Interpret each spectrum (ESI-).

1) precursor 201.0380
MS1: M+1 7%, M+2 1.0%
59.0138(192) = C2H3O2-;
89.0244(999) = C3H5O3-
Result: Ion formula C6H10NaO6-; adduct and structure open. Another ion of the same compound would help confirm this. Estimated probability 0.97. It comes off at 2.9 min. Energy setting: 40.

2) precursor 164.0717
72.0091(51) = C2H2NO2-;
147.0455(325) = C9H7O2-;
164.0719(999) = C9H10NO2- precursor
Result: [M-H]- of C9H11NO2: Phenylalanine, NC(Cc1ccccc1)C(=O)O, or an isomer much like it. Likely class: Carboxylic acids and derivatives. Estimated probability 0.96. It comes off at 3.1 min. Energy setting: 10.
Structure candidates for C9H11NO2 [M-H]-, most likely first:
  Phenylalanine, NC(Cc1ccccc1)C(=O)O: 0.48
  none of these: 0.52

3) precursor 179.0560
59.0140(328) = C2H3O2-;
87.0089(498) = C3H3O3-;
161.0463(823) = C6H9O5-;
168.1307(253);
179.0562(999) = C6H11O6- precursor
Result: Ion formula C6H11O6-; adduct and structure open. Estimated probability 1.00. It comes off at 2.7 min. Energy setting: 30.

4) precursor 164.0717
72.0091(98) = C2H2NO2-;
147.0455(280) = C9H7O2-;
164.0718(999) = C9H10NO2- precursor
Result: [M-H]- of C9H11NO2: Phenylalanine, NC(Cc1ccccc1)C(=O)O, or an isomer much like it. Likely class: Carboxylic acids and derivatives. Estimated probability 0.96. It comes off at 3.0 min. Energy setting: 10.
Structure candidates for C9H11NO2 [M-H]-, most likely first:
  Phenylalanine, NC(Cc1ccccc1)C(=O)O: 0.48
  none of these: 0.52

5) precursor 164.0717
72.0092(58) = C2H2NO2-;
81.0683(19);
110.9672(22);
147.0452(273) = C9H7O2-;
152.0534(23);
164.0718(999) = C9H10NO2- precursor
Result: Likely formula C9H11NO2 ([M-H]-, ion C9H10NO2-). Estimated probability 0.98. It comes off at 2.6 min. Energy setting: 10.
Structure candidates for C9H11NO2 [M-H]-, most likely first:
  Phenylalanine, NC(Cc1ccccc1)C(=O)O: 0.37
  none of these: 0.63

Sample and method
MS platform: Thermo Orbitrap Exploris 120
Sample: run type: pooled QC; material: Colon; chromatography: HILIC; Atlantis Premier BEH Z-HILIC Column (2.1 × 100 mm, 1.7 μm)
Title: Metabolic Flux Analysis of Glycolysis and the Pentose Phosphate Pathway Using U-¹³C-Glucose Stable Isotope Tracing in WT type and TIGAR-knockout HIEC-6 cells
